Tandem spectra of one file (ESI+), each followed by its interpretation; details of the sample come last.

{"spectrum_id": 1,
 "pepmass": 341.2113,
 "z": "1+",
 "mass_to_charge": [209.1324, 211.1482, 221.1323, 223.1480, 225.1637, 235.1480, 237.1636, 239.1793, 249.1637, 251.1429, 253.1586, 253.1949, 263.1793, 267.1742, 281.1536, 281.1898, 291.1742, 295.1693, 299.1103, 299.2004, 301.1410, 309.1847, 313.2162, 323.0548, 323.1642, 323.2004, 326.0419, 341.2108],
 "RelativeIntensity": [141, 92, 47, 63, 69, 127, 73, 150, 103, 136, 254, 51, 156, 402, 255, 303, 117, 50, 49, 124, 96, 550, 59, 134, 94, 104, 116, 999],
 "annotation": ["C16H17+", "C16H19+", "C17H17+", "C17H19+", "C17H21+", "C18H19+", "C18H21+", "C18H23+", "C19H21+ (C3H8O3 lost)", "C18H19O+ (C4H10O2 lost)", "C18H21O+ (C4H8O2 lost)", "C19H25+ (C3H4O3 lost)", "C20H23+ (C2H6O3 lost)", "C19H23O+ (C3H6O2 lost)", "C19H21O2+ (C3H8O lost)", "C20H25O+ (C2H4O2 lost)", "C21H23O+ (CH6O2 lost)", "C20H23O2+ (C2H6O lost)", "", "C20H27O2+ (C2H2O lost)", "", "C21H25O2+ (CH4O lost)", "C21H29O2+ (CO lost)", "", "", "C22H27O2+ (H2O lost)", "", "C22H29O3+ precursor"]}
Call: Composition C22H29O3+; not identified further. (p = 1.00). tR 2382 s.

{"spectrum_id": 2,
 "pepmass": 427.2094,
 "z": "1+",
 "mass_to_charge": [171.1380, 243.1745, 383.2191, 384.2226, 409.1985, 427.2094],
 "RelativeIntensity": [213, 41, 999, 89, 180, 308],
 "annotation": ["C10H19O2+", "C17H23O+", "C22H32NaO4+ (CO2 lost)", "", "C23H30NaO5+ (H2O lost)", "C23H32NaO6+ precursor"]}
Call: Composition C23H32NaO6+; not identified further. Another ion of the same compound would help confirm this. (p = 0.94). tR 2387 s.

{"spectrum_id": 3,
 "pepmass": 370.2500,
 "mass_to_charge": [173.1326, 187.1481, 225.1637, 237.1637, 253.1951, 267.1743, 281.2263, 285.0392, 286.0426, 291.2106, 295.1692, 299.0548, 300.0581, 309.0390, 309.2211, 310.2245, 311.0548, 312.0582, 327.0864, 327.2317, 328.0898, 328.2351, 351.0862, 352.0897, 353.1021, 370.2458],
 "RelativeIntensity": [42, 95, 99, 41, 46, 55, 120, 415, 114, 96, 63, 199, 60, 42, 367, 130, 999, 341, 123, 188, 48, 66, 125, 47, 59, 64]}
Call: Unassigned. tR 2387 s.

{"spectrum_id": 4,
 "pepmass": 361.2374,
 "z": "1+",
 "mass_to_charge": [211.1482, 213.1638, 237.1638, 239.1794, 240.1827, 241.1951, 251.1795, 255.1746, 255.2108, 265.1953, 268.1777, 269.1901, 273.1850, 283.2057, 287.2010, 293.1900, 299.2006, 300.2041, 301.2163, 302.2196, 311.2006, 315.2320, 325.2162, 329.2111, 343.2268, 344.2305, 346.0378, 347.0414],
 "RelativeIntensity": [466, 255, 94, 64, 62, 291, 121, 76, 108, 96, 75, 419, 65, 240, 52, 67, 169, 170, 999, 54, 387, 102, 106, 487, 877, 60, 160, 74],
 "annotation": ["C16H19+", "C16H21+", "", "C18H23+", "", "C18H25+", "C19H23+", "C18H23O+", "C19H27+", "C20H25+ (C2H8O4 lost)", "", "C19H25O+ (C3H8O3 lost)", "C18H25O2+ (C4H8O2 lost)", "C20H27O+ (C2H6O3 lost)", "C19H27O2+ (C3H6O2 lost)", "C21H25O+ (CH8O3 lost)", "C20H27O2+ (C2H6O2 lost)", "", "C20H29O2+ (C2H4O2 lost)", "", "C21H27O2+ (CH6O2 lost)", "C21H31O2+ (CH2O2 lost)", "C22H29O2+ (2 H2O lost)", "C21H29O3+ (CH4O lost)", "C22H31O3+ (H2O lost)", "", "", ""]}
Call: Composition C22H33O4+; not identified further. (p = 1.00). tR 2389 s.

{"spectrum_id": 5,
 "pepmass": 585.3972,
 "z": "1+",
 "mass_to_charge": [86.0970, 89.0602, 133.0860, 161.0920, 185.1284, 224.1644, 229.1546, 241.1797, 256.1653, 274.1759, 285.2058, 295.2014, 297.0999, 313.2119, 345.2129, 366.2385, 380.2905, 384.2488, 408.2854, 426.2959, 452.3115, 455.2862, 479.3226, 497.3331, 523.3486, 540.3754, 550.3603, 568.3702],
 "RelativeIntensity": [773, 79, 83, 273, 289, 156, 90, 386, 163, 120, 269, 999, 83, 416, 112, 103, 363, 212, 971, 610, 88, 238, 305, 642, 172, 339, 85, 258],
 "annotation": ["C5H12N+", "", "", "C6H13N2O3+", "C9H17N2O2+", "C13H22NO2+", "C11H21N2O3+", "C14H25O3+", "", "", "", "", "C15H13N4O3+", "", "C15H29N4O5+", "", "", "", "", "", "", "C22H39N4O6+", "C25H43N4O5+", "C25H45N4O6+ (C3H8N2O lost)", "C27H47N4O6+ (CH6N2O lost)", "C27H50N5O6+ (CH3NO lost)", "C28H48N5O6+ (H2O + NH3 lost)", "C28H50N5O7+ (NH3 lost)"]}
Call: Likely formula C28H49N5O7 ([M+NH4]+, ion C28H53N6O7+). (p = 1.00). tR 2389 s.

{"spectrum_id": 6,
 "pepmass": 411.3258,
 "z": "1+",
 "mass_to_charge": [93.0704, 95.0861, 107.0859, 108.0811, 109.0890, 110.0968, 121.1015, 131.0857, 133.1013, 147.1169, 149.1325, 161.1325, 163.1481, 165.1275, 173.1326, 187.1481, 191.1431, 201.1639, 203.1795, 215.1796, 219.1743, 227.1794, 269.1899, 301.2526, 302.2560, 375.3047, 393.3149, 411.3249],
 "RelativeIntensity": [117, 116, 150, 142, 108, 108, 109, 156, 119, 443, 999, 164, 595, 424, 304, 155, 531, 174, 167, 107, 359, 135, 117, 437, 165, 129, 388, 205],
 "annotation": ["C7H9+", "C7H11+", "C8H11+", "", "", "", "C9H13+", "C10H11+", "C10H13+", "C11H15+", "C11H17+", "C12H17+", "C12H19+", "C11H17O+", "C13H17+", "C14H19+", "C13H19O+", "C15H21+", "C15H23+", "C16H23+", "C15H23O+", "C17H23+", "C19H25O+", "C21H33O+", "", "C28H39+ (2 H2O lost)", "C28H41O+ (H2O lost)", "C28H43O2+ precursor"]}
Call: Composition C28H43O2+; not identified further. (p = 1.00). tR 2394 s.

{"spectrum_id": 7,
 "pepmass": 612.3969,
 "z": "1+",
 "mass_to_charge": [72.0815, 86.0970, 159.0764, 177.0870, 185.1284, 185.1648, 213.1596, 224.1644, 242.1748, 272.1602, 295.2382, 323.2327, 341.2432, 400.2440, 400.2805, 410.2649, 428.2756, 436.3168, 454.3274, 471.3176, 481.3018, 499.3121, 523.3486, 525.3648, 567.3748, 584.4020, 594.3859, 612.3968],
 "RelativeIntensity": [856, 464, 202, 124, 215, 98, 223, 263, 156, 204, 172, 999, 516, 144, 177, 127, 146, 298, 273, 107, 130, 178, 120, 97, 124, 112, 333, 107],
 "annotation": ["C4H10N+", "C5H12N+", "C6H11N2O3+", "C6H13N2O4+", "C9H17N2O2+", "C10H21N2O+", "C11H21N2O2+", "C13H22NO2+", "", "C12H22N3O4+", "C17H31N2O2+", "", "", "C19H34N3O6+", "C20H38N3O5+", "C21H36N3O5+", "C21H38N3O6+", "C24H42N3O4+", "C24H44N3O5+", "C23H43N4O6+", "C24H41N4O6+", "C24H43N4O7+", "C27H47N4O6+ (C3H7NO2 lost)", "C27H49N4O6+ (C3H5NO2 lost)", "C29H51N4O7+ (CH3NO lost)", "C29H54N5O7+ (CO lost)", "C30H52N5O7+ (H2O lost)", "C30H54N5O8+ precursor"]}
Call: Likely formula C30H53N5O8 ([M+H]+, ion C30H54N5O8+). Likely class: Peptidomimetics. (p = 0.97). tR 2395 s.

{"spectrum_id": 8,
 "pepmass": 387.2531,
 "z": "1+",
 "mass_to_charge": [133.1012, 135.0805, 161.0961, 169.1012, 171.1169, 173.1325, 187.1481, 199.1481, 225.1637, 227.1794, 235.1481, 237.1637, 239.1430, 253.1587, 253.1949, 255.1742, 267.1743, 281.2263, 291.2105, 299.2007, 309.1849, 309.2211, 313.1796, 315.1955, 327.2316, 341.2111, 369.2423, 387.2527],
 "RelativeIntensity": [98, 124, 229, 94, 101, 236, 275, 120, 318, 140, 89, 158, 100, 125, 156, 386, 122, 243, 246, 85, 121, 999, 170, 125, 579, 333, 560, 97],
 "annotation": ["C10H13+", "C9H11O+", "C11H13O+", "C13H13+", "C13H15+", "C13H17+", "C14H19+", "C15H19+", "C17H21+", "C17H23+", "", "C18H21+", "C17H19O+", "C18H21O+", "C19H25+", "C18H23O+", "C19H23O+", "C21H29+", "C22H27+ (C2H8O4 lost)", "C20H27O2+ (C4H8O2 lost)", "C21H25O2+ (C3H10O2 lost)", "C22H29O+ (C2H6O3 lost)", "C20H25O3+ (C4H10O lost)", "C20H27O3+ (C4H8O lost)", "C22H31O2+ (C2H4O2 lost)", "C22H29O3+ (C2H6O lost)", "C24H33O3+ (H2O lost)", "C24H35O4+ precursor"]}
Call: Composition C24H35O4+; not identified further. (p = 1.00). tR 2396 s.

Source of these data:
Species: Aspergillus nidulans
Acquired on: Q Exactive
Preparation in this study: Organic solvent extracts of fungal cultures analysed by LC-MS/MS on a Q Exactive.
Study design: Aspergillus nidulans wild type is compared with a strain in which the histone deacetylase RpdA is knocked down, to see how HDAC loss changes the secondary metabolome. Three biological replicates of each strain were extracted with organic solvent.
Strain: FGSC A4
Genotype: wild type
Extract: organic solvent extract
Project: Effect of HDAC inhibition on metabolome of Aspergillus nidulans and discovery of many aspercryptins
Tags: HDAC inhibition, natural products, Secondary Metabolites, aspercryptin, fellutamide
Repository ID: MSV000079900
